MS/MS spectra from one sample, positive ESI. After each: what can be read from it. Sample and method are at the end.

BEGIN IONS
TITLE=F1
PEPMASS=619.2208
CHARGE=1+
85.0293 1
86.0049 1
89.0619 1
96.0534 1
119.0191 1
145.0286 1
163.0392 1
185.0421 2
209.1148 2
271.0422 2
273.8567 1
371.1674 75 C16H28NaO8+
372.1715 2
395.1678 2
413.1782 26 C18H30NaO9+
439.1570 3
457.1679 90 C19H30NaO11+
458.1767 2
460.0332 1
575.2299 23 C24H40NaO14+ (loss of CO2)
576.2365 1
619.2206 100 C25H40NaO16+ precursor
END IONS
C25H40NaO16+; most likely C25H40O16 as [M+Na]+. No structure assigned. CE 27.5.

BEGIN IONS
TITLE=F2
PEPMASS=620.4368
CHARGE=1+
57.0708 74 C4H9+
87.0447 18 C4H7O2+
89.0603 100 C4H9O2+
91.0548 10 C7H7+
93.0706 8 C7H9+
95.0498 5 C6H7O+
121.0650 31 C8H9O+
131.0704 5 C6H11O3+
133.0860 68 C6H13O3+
135.0807 5 C9H11O+
147.0803 12 C10H11O+
165.0911 13 C10H13O2+
177.1125 27 C8H17O4+
191.1067 6 C12H15O2+
209.1176 6 C12H17O3+
221.1387 5 C10H21O5+
233.1897 20 C16H25O+
277.2165 30 C18H29O2+
321.2415 10
491.2829 9
603.4096 15 C32H59O10+ (loss of NH3)
620.4395 7 C32H62NO10+ precursor
END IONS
C32H62NO10+; most likely C32H58O10 as [M+NH4]+. No structure assigned. CE 27.5.
Possible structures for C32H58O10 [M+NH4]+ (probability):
  Igepal CA, CC(C)(C)CC(C)(C)c1ccc(OCCOCCOCCOCCOCCOCCOCCOCCOCCO)cc1, p=48%
  CCCCCCCCc1ccc(OCCOCCOCCOCCOCCOCCOCCOCCOCCO)cc1, p=10%
  none of these, p=42%

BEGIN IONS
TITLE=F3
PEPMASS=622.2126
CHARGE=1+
69.0342 18 C4H5O+
81.0340 28 C5H5O+
85.0289 75 C4H5O2+
87.0081 23 C3H3O3+
97.0289 43 C5H5O2+
105.0183 22 C3H5O4+
109.0286 36 C6H5O2+
127.0390 55 C6H7O3+
135.0441 98 C8H7O2+
137.0595 71 C8H9O2+
143.0490 33 C10H7O+
145.0498 34 C6H9O4+
145.0632 17
159.0289 24 C6H7O5+
173.0596 100 C11H9O2+
175.0753 56 C11H11O2+
185.0596 46 C12H9O2+
187.0754 30 C12H11O2+
203.0704 38 C12H11O3+
233.0806 55 C13H13O4+
321.1118 17 C20H17O4+
339.1217 30
END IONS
C29H36NO14+; most likely C29H32O14 as [M+NH4]+. No structure assigned. Class: Lignan glycosides. CE 27.5.
Possible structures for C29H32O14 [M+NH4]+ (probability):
  COc1cc(C2OCC3C(c4ccc5c(c4)OCO5)OCC23)ccc1OC1OC(COC(=O)CC(=O)O)C(O)C(O)C1O (in silico), p=19%
  none of these, p=81%

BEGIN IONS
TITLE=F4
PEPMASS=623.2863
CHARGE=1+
105.0702 2 C8H9+
403.1970 2 C20H27N4O5+
417.2165 2 C26H29N2O3+
419.2256 4 C30H29NO+•
431.1873 3
431.2295 2 C22H31N4O5+
433.2038 2 C28H25N4O+
443.1858 4 C28H27O5+
445.2008 9 C28H29O5+
446.2090 5 C26H28N3O4+
447.2209 5 C31H29NO2+•
459.2195 3 C30H27N4O+
462.2030 2 C26H28N3O5+
463.2107 3
475.2142 3 C30H27N4O2+
476.2200 5
477.2296 6 C30H29N4O2+
489.2319 2 C33H31NO3+•
533.2544 14 C33H33N4O3+ (loss of C3H6O3)
563.2660 17 C34H35N4O4+ (loss of C2H4O2)
593.2764 4 C35H37N4O5+ (loss of CH2O)
623.2861 100 C36H39N4O6+ precursor
END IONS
C36H39N4O6+; most likely C36H38N4O6 as [M+H]+. No structure assigned. Class: Tetrapyrroles and derivatives. CE 27.5.

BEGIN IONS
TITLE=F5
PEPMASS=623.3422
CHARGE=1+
55.0551 23 C4H7+
61.0293 34 C2H5O2+
67.0550 44 C5H7+
79.0549 38 C6H7+
81.0705 41 C6H9+
85.0290 25 C4H5O2+
91.0548 51 C7H7+
93.0704 37 C7H9+
95.0860 27 C7H11+
105.0702 38 C8H9+
117.0702 30 C9H9+
119.0856 25 C9H11+
129.0701 39 C10H9+
131.0856 43 C10H11+
143.0855 29 C11H11+
155.0856 27 C12H11+
333.2206 22
351.2316 54 C24H31O2+
369.2420 36 C24H33O3+
387.2531 18 C24H35O4+
443.2791 100 C27H39O5+
461.2895 65 C27H41O6+
END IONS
Composition C33H51O11+; not identified further. CE 27.5.

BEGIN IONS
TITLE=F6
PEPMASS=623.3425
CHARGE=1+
55.0551 18 C4H7+
61.0292 21 C2H5O2+
67.0551 35 C5H7+
79.0549 32 C6H7+
81.0705 32 C6H9+
91.0547 40 C7H7+
93.0704 27 C7H9+
95.0860 20 C7H11+
105.0702 35 C8H9+
117.0701 21 C9H9+
119.0857 18 C9H11+
129.0700 27 C10H9+
131.0856 36 C10H11+
143.0854 25 C11H11+
145.1011 15 C11H13+
155.0853 22 C12H11+
157.1014 16 C12H13+
351.2319 32 C24H31O2+
369.2422 33 C24H33O3+
387.2527 18 C24H35O4+
443.2788 100 C27H39O5+
461.2896 56 C27H41O6+
END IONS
Composition C33H51O11+; not identified further. CE 27.5.

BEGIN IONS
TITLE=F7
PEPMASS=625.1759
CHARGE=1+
57.0343 2
69.0341 2
71.0499 13 C4H7O+
85.0290 17 C4H5O2+
97.0288 1
111.0443 1
127.0390 1
129.0548 3
147.0653 1
153.0182 5 C7H5O4+
163.0388 1
210.1484 1
229.0493 2
245.0444 1
246.0522 1
257.0444 2
273.0398 2
274.0472 4
285.0386 4
302.0417 10
317.0652 100 C16H13O7+
318.0686 3
END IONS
Composition C28H33O16+; not identified further. Class: Flavonoids. CE 27.5.

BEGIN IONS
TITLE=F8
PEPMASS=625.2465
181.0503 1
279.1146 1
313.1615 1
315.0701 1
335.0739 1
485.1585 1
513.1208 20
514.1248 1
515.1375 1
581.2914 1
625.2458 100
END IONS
Unassigned. CE 27.5.

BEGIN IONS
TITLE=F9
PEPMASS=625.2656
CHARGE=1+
55.0551 3 C4H7+
67.0551 4 C5H7+
79.0549 3 C6H7+
81.0705 4 C6H9+
91.0547 3 C7H7+
93.0702 3 C7H9+
95.0860 3 C7H11+
421.2053 4 C29H27NO2+•
433.2048 4 C30H27NO2+•
434.2139 3
449.1943 5 C25H27N3O5+•
463.2170 3 C34H27N2+
464.2230 3 C31H30NO3+
477.1859 3 C33H23N3O+•
507.2431 4
565.2461 7 C33H33N4O5+ (loss of C2H4O2)
575.2275 4
593.2383 6
607.2545 13 C35H35N4O6+ (loss of H2O)
607.4335 4
610.2393 3
625.2651 100 C35H37N4O7+ precursor
END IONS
C35H37N4O7+; most likely C35H36N4O7 as [M+H]+. No structure assigned. CE 27.5.
Possible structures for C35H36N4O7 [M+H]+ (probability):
  CC1=C(CCC(=O)O)C2=CC3=NC(=Cc4[nH]c(c(=C(C)O)c4C)=CC4=NC(=CC1=N2)C(CCC(=O)O)=C4C)C(C)=C3CCC(=O)O, p=15%
  none of these, p=85%

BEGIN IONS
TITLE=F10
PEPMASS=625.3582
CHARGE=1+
55.0551 9 C4H7+
67.0551 28 C5H7+
69.0707 9 C5H9+
79.0548 23 C6H7+
81.0705 22 C6H9+
91.0547 23 C7H7+
93.0705 20 C7H9+
95.0860 16 C7H11+
105.0702 25 C8H9+
107.0861 13 C8H11+
117.0701 12 C9H9+
119.0857 14 C9H11+
131.0857 18 C10H11+
133.1012 12 C10H13+
143.0857 9 C11H11+
145.1014 10 C11H13+
288.0616 11
353.2471 14 C24H33O2+
371.2600 9
389.2686 12 C24H37O4+
445.2950 100 C27H41O5+
463.3066 18 C27H43O6+
END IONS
Composition C33H53O11+; not identified further. CE 27.5.

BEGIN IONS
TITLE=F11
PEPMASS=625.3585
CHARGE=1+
55.0551 10 C4H7+
67.0550 30 C5H7+
69.0706 11 C5H9+
79.0549 21 C6H7+
81.0705 30 C6H9+
91.0547 28 C7H7+
93.0703 20 C7H9+
95.0860 18 C7H11+
105.0703 30 C8H9+
107.0858 11 C8H11+
117.0702 17 C9H9+
119.0858 20 C9H11+
129.0700 12 C10H9+
131.0857 24 C10H11+
133.1013 11 C10H13+
143.0858 9 C11H11+
145.1012 17 C11H13+
353.2474 12 C24H33O2+
371.2585 15 C24H35O3+
389.2672 18
445.2948 100 C27H41O5+
463.3079 41
END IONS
Composition C33H53O11+; not identified further. CE 27.5.

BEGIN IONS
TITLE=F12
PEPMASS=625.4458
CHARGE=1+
55.0551 47 C4H7+
67.0550 83 C5H7+
79.0549 71 C6H7+
81.0705 73 C6H9+
91.0547 82 C7H7+
93.0704 69 C7H9+
95.0860 57 C7H11+
105.0702 71 C8H9+
107.0859 28 C8H11+
117.0701 54 C9H9+
119.0858 44 C9H11+
131.0856 74 C10H11+
133.1012 25 C10H13+
143.0855 82 C11H11+
145.1011 99 C11H13+
157.1010 37 C12H13+
159.1168 26 C12H15+
195.1166 29 C15H15+
237.1639 26 C18H21+
273.1847 96 C18H25O2+
335.2577 100 C21H35O3+
347.2221 34 C21H31O4+
END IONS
Composition C39H61O6+; not identified further. CE 27.5.

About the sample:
Study organism: Leonurus japonicus
MS platform: Q Exactive
Dataset: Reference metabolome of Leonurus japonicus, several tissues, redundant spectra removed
